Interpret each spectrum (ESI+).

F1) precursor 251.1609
70.0653 4 C4H8N+
72.0814 25 C4H10N+
84.0836 7
96.0830 4
110.0625 4
112.0743 4
114.0922 8 C6H12NO+
126.0916 9 C7H12NO+
154.0865 18 C8H12NO2+ (loss of C2H11NO3)
156.1037 10 C8H14NO2+ (loss of C2H9NO3)
162.0824 5
198.1135 73 C10H16NO3+ (loss of 2 H2O + NH3)
208.9591 4
215.1423 9
216.1234 100 C10H18NO4+ (loss of H2O + NH3)
217.1331 4
234.1340 8 C10H20NO5+ (loss of NH3)
Assignment: C10H23N2O5+; most likely C10H22N2O5 as [M+H]+. No structure assigned. Class: Organooxygen compounds. Estimated probability 0.99. Retention time: 0.2 min.
Structure candidates for C10H22N2O5 [M+H]+, most likely first: NCCCCNCC(=O)C(O)C(O)C(O)CO (in silico), p=0.10; NCCCCNCC1(O)OCC(O)C(O)C1O (in silico), p=0.06; NCCCCNC(C=O)C(O)C(O)C(O)CO (in silico), p=0.04; something else, p=0.80

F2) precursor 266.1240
70.0670 7
86.0618 9
87.0447 19 C4H7O2+
97.0295 20 C5H5O2+
98.0610 49 C5H8NO+
100.0768 4
109.0292 8 C6H5O2+
110.0611 9 C6H8NO+
114.0546 5 C5H8NO2+
116.0710 16 C5H10NO2+
124.0766 4
126.0549 10 C6H8NO2+
127.0393 8 C6H7O3+
128.0715 44 C6H10NO2+
136.0627 13
140.0723 10 C7H10NO2+
144.0672 11 C6H10NO3+
146.0819 5 C6H12NO3+
161.0673 4
164.0718 9 C9H10NO2+
166.0861 5 C9H12NO2+
170.0806 6
182.0813 23 C9H12NO3+ (loss of CH8O4)
194.0832 14 C10H12NO3+ (loss of H8O4)
212.0928 18 C10H14NO4+ (loss of 3 H2O)
230.1031 61 C10H16NO5+ (loss of 2 H2O)
248.1141 100 C10H18NO6+ (loss of H2O)
249.1142 7
Assignment: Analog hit: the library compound | O=CC(NCC(O)C(O)CO)C(O)C(O)C(O)CO | [M+H]+ | delta -18.0106 | -H2O. (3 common, 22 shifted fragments) That gives C10H20NO7+. The link is tentative. Retention time: 0.3 min.

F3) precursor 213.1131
91.0544 7 C7H7+
95.0501 5 C6H7O+
103.0549 15 C8H7+
105.0715 11 C8H9+
106.0375 3
107.0507 38 C7H7O+
119.0520 3
120.0589 7
123.0439 30 C7H7O2+ (loss of C4H10O2)
124.0493 7
135.0449 4
135.0791 8
137.0590 10
139.0384 4
147.0473 6
152.0474 4
154.0599 3
163.0793 3
164.0852 4
165.0556 4 C9H9O3+ (loss of C2H8O)
167.0709 100 C9H11O3+ (loss of C2H6O)
168.0750 5
Assignment: C11H17O4+; most likely C11H16O4 as [M+H]+. No structure assigned. Class: Phenols. Estimated probability 0.99. Retention time: 3.2 min.

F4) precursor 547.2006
185.0432 4 C6H10NaO5+
223.0946 100 C10H16NaO4+
224.0978 17
383.1326 2
385.1469 96 C16H26NaO9+
386.1535 23
387.1534 6
545.2141 2
547.1995 34 precursor
Assignment: C22H36NaO14+; most likely C22H36O14 as [M+Na]+. No structure assigned. Estimated probability 0.98. Retention time: 3.4 min.

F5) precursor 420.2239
97.1003 6
116.0717 48 C5H10NO2+
117.0736 3
125.0974 7 C8H13O+
127.0395 4
129.1031 3
135.1174 5 C10H15+
147.0807 3
153.1276 7 C10H17O+
161.0964 8 C11H13O+
165.0923 4 C10H13O2+
194.1567 5
240.1605 100 C13H22NO3+
241.1638 12
259.0837 10 C11H15O7+
Assignment: C19H34NO9+; most likely C19H33NO9 as [M+H]+. No structure assigned. Class: Fatty Acyls. Estimated probability 0.95. Retention time: 3.5 min.

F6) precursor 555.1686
146.0262 20
153.0198 52 C7H5O4+
248.0602 19
307.1183 9
335.1101 5 C15H20NaO7+
389.1087 6
469.1676 31 C20H30NaO11+ (loss of C3H2O3)
470.1769 9
511.1785 100 C22H32NaO12+ (loss of CO2)
512.1850 23
555.1685 60 precursor
Assignment: C23H32NaO14+; most likely C23H32O14 as [M+Na]+. No structure assigned. Class: Organooxygen compounds. Estimated probability 0.98. Retention time: 3.6 min.

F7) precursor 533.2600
85.0290 2
121.1017 5 C9H13+
127.0422 3
133.1020 11 C10H13+
135.0781 4
137.0961 13 C9H13O+
145.0511 5 C6H9O4+
149.0958 3
149.1324 4
151.1116 17 C10H15O+
152.1170 2
165.1277 23 C11H17O+
166.1324 3
191.1432 14 C13H19O+
192.1505 3
193.1587 4
209.1549 100 C13H21O2+
210.1577 15
Assignment: Composition C25H41O12+; not identified further. Class: Fatty Acyls. Estimated probability 0.99. Retention time: 3.7 min.

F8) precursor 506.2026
117.0338 2
145.0294 19 C9H5O2+
151.0753 3
177.0554 100 C10H9O3+
178.0582 11
344.1505 7 C19H22NO5+
345.1535 2
Assignment: Composition C25H32NO10+; not identified further. Class: Organooxygen compounds. Estimated probability 0.99. Retention time: 3.9 min.

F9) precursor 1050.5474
127.0403 4
133.0479 8
145.0501 18 C6H9O4+
163.0608 16 C6H11O5+
241.0724 4
255.2107 21 C19H27+
259.0823 3
273.2224 21 C19H29O+
274.2231 5
295.1056 8
325.1134 11 C12H21O10+
414.3381 11 C27H44NO2+
415.3251 6
432.3476 15 C27H46NO3+
433.3518 5
435.2731 6
576.3887 5
577.3881 5
594.4016 6 C33H56NO8+
595.4041 5
1032.5354 100 C50H82NO21+ (loss of H2O)
1033.5389 65
1034.5413 18
1035.5583 8
1046.5068 7
1047.5325 7
1048.5293 7
1050.5458 100 precursor
Assignment: C50H84NO22+; most likely C50H83NO22 as [M+H]+. No structure assigned. Class: Steroids and steroid derivatives. Estimated probability 0.97. Retention time: 4.1 min.
Structure candidates for C50H83NO22 [M+H]+, most likely first: Lycoperoside H, CC1CNC2C(C)C3C(CC4C5CCC6CC(OC7OC(CO)C(OC8OC(CO)C(O)C(OC9OCC(O)C(O)C9O)C8OC8OC(CO)C(O)C(O)C8O)C(O)C7O)CCC6(C)C5CCC43C)OC2(O)C1, p=0.18; CC1CNC2(OC3CC4C5CCC6CC(OC7OC(CO)C(OC8OC(CO)C(O)C(OC9OCC(O)C(O)C9O)C8OC8OC(CO)C(O)C(O)C8O)C(O)C7O)CCC6(C)C5CCC4(C)C3C2C)C(O)C1 (in silico), p=0.15; something else, p=0.67

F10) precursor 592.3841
91.0399 4
97.0280 3
127.0384 3
140.1072 51 C8H14NO+
141.1123 4
145.0532 3
145.1048 3
147.1175 6 C11H15+
159.1169 6 C12H15+
161.1332 19 C12H17+
253.1986 3
255.2115 100 C19H27+
256.2142 18
257.2214 3
273.2227 16 C19H29O+
274.2261 3
435.2745 56 C25H39O6+
436.2759 14
437.2825 4
546.3782 3
547.3767 5
574.3747 50 C33H52NO7+ (loss of H2O)
575.3806 14
576.3888 90
577.3908 26
578.3917 7
590.4074 9
592.3833 17 precursor
Assignment: C33H54NO8+; most likely C33H53NO8 as [M+H]+. No structure assigned. Class: Steroids and steroid derivatives. Estimated probability 0.91. Retention time: 4.4 min.

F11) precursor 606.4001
140.1084 57 C8H14NO+
147.1165 12 C11H15+
153.0171 7
161.1327 20 C12H17+
173.1349 5
255.2102 100 C19H27+
256.2158 24
273.0770 17 C15H13O5+
273.2212 7 C19H29O+
435.2777 56 C25H39O6+
436.2826 11
574.3763 63 C33H52NO7+ (loss of CH4O)
575.3821 25
576.3743 8
588.3945 5 C34H54NO7+ (loss of H2O)
606.4006 33 precursor
Assignment: C34H56NO8+; most likely C34H55NO8 as [M+H]+. No structure assigned. Class: Steroids and steroid derivatives. Estimated probability 0.96. Retention time: 4.7 min.

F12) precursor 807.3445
166.0872 14 C9H12NO2+
204.0670 37 C11H10NO3+
325.1190 20 C18H17N2O4+
337.1189 44 C19H17N2O4+
357.1462 31 C19H21N2O5+
369.1453 15 C20H21N2O5+
448.1896 31 C25H26N3O5+
449.1923 19
450.1993 20 C19H32NO11+
460.1853 28 C20H30NO11+
461.1880 13
490.1977 51
491.2047 39 C24H31N2O9+
492.2111 27 C21H34NO12+
493.2130 19
522.2219 97 C22H36NO13+
523.2332 53
524.2363 18
613.2664 100
614.2686 60 C38H36N3O5+
645.2902 44 C34H45O12+
646.2930 32
652.2552 14
653.2545 17
684.2748 19 C34H42N3O12+
775.3103 17
776.3153 13
807.3456 14 precursor
Assignment: C41H51N4O13+; most likely C41H50N4O13 as [M+H]+. No structure assigned. Class: Tetrapyrroles and derivatives. Estimated probability 0.94. Retention time: 4.7 min.
Structure candidates for C41H50N4O13 [M+H]+, most likely first: C=CC1=C(C)C(Cc2[nH]c(C3c4[nH]c(Cc5[nH]c(C=O)c(C)c5CCOC5OC(CO)C(O)C(O)C5O)c(C)c4C(=O)C3C(=O)OC)c(CCC(=O)O)c2C)NC1=O, p=0.50; something else, p=0.50

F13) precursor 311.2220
79.0548 5 C6H7+
95.0868 5 C7H11+
105.0701 4
107.0864 6 C8H11+
109.0658 5 C7H9O+
121.0642 7
125.0974 6 C8H13O+
151.1107 7
165.1283 7 C11H17O+
275.2021 13 C18H27O2+ (loss of 2 H2O)
293.2119 100 C18H29O3+ (loss of H2O)
294.2129 15
295.2198 4
Assignment: Composition C18H31O4+; not identified further. Estimated probability 0.98. Retention time: 6.8 min.

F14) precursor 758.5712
184.0738 100 C5H15NO4P+
185.0761 7
511.2892 5
758.5693 12 precursor
Assignment: C42H81NO8P+; most likely C42H80NO8P as [M+H]+. No structure assigned. Class: Glycerophospholipids. Estimated probability 0.97. Retention time: 8.5 min.

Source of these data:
Source given for the study: food metagenome
Acquired on: maXis
This injection: material: tomato; extract: ethanol; method: C18 reversed-phase UHPLC, maXis Impact, positive mode; time: Day 2
Study: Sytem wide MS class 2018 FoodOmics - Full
